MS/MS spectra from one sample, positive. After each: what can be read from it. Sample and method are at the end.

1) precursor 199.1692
81.071|124 = C6H9+
83.086|69 = C6H11+
85.102|57 = C6H13+
93.070|104 = C7H9+
95.086|138 = C7H11+
97.065|57 = C6H9O+
97.102|46 = C7H13+
107.086|102 = C8H11+ (C4H12O2 lost)
111.081|63 = C7H11O+ (C5H12O lost)
111.117|56 = C8H15+ (C4H8O2 lost)
121.101|102
135.081|63
135.117|66
139.075|56
153.091|62
163.148|52 = C12H19+ (2 H2O lost)
181.122|56
199.169|999 = precursor
-> C12H23O2+; most likely C12H22O2 as [M+H]+. No structure assigned. Estimated probability 1.00. Elutes at 10.0 min.
Structure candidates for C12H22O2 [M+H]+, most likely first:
- 9-Decenyl acetate, C=CCCCCCCCCOC(C)=O: 0.06
- Allyl nonanoate, C=CCOC(=O)CCCCCCCC: 0.05
- something else: 0.89

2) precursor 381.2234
81.071|198 = C6H9+
83.086|97 = C6H11+
93.070|135 = C7H9+
95.086|226 = C7H11+
105.070|112 = C8H9+
107.086|168 = C8H11+
109.065|101 = C7H9O+
109.102|270 = C8H13+
111.117|999 = C8H15+
113.096|96 = C7H13O+
119.086|121 = C9H11+
121.101|133
123.081|135
123.117|107 = C9H15+
129.128|286 = C8H17O+
133.101|103
135.117|115
381.222|136 = precursor
-> Level 4: C19H34O6 | [M+Na]+. Elutes at 10.0 min.

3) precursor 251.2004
81.071|726 = C6H9+
93.070|517 = C7H9+
95.086|882 = C7H11+
107.086|670 = C8H11+
109.065|417 = C7H9O+
109.102|713 = C8H13+
119.086|441 = C9H11+
121.101|753
123.081|572
123.117|379 = C9H15+
133.101|440
135.117|489
137.096|392
147.117|379
191.143|501 = C13H19O+ (C3H8O lost)
233.154|722
233.190|609 = C16H25O+ (H2O lost)
251.201|999 = precursor
-> The ion is C16H27O2+. Estimated probability 1.00. Elutes at 10.0 min.

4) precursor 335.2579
81.071|523 = C6H9+
85.065|245 = C5H9O+
93.070|349 = C7H9+
95.086|732 = C7H11+
99.081|335 = C6H11O+
107.086|392 = C8H11+
109.102|331 = C8H13+
111.081|999 = C7H11O+
119.086|394 = C9H11+
121.101|308
123.081|266
123.117|311 = C9H15+
133.101|297
135.081|291
147.117|284
151.112|254 = C10H15O+
161.133|422 = C12H17+
335.258|386 = precursor
-> The ion is C21H35O3+. Estimated probability 1.00. Elutes at 10.1 min.

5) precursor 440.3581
81.071|93 = C6H9+
93.070|73 = C7H9+
95.050|66 = C6H7O+
95.086|117 = C7H11+
97.102|72 = C7H13+
101.097|69 = C6H13O+
107.086|107 = C8H11+
109.102|97 = C8H13+
115.112|438 = C7H15O+
117.091|390 = C6H13O2+
119.086|64 = C9H11+
121.101|86
135.117|61
153.091|58 = C9H13O2+
173.154|999 = C10H21O2+
175.133|68 = C9H19O3+
231.195|60 = C13H27O3+
423.331|103 = C22H47O7+ (NH3 lost)
-> C22H50NO7+; most likely C22H46O7 as [M+NH4]+. No structure assigned. Class: Organooxygen compounds. Estimated probability 0.96. Elutes at 10.0 min.
Structure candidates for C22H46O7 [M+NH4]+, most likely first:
- CCCCOCC(C)OCC(C)OCC(C)OCC(C)OCC(C)OCC(C)O: 0.24
- CCCCOC(C)COC(C)COC(C)COC(C)COC(C)COC(C)CO: 0.07
- something else: 0.69

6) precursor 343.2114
81.070|74 = C6H9+
83.050|102 = C5H7O+
95.086|86 = C7H11+
107.086|84 = C8H11+
121.101|135
135.081|76
149.096|292
155.070|96 = C8H11O3+
167.107|114 = C10H15O2+
177.091|273 = C11H13O2+
181.122|110 = C11H17O2+
195.102|999 = C11H15O3+
209.117|404 = C12H17O3+
211.133|155 = C12H19O3+
227.128|465 = C12H19O4+
237.112|971
255.122|100 = C13H19O5+ (C5H12O lost)
269.138|109 = C14H21O5+ (C4H10O lost)
-> C18H31O6+; most likely C18H30O6 as [M+H]+. No structure assigned. Estimated probability 0.92. Elutes at 10.0 min.

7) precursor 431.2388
81.070|490 = C6H9+
93.070|694 = C7H9+
95.086|568 = C7H11+
97.065|314 = C6H9O+
98.985|373
99.045|744 = C5H7O2+
99.081|548 = C6H11O+
107.086|999 = C8H11+
108.094|330
109.065|300 = C7H9O+
109.102|689 = C8H13+
111.081|302 = C7H11O+
119.086|295 = C9H11+
123.081|411
125.096|341 = C8H13O+
135.117|320
137.096|290
151.112|322 = C10H15O+
-> Formula C23H36O6 ([M+Na]+), rings plus double bonds: 6. No structure assigned. Elutes at 10.1 min.

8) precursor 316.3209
81.070|15 = C6H9+
85.065|7
85.102|22 = C6H13+
88.076|141
95.086|17 = C7H11+
99.045|6
106.087|252
107.086|9
109.101|13 = C8H13+
111.081|6
121.101|10
123.081|6
123.117|8
135.117|6
267.195|8
281.248|9
298.310|14 = C19H40NO+ (H2O lost)
316.321|999 = precursor
-> The ion is C19H42NO2+. Estimated probability 1.00. Elutes at 10.0 min.

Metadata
Species named by the depositors: Lingulodinium
Mass spectrometer: Q Exactive
Material: sea spray aerosol (PPL extracted)
Setting: coastal pier, red tide bloom
Method: positive mode
Dataset: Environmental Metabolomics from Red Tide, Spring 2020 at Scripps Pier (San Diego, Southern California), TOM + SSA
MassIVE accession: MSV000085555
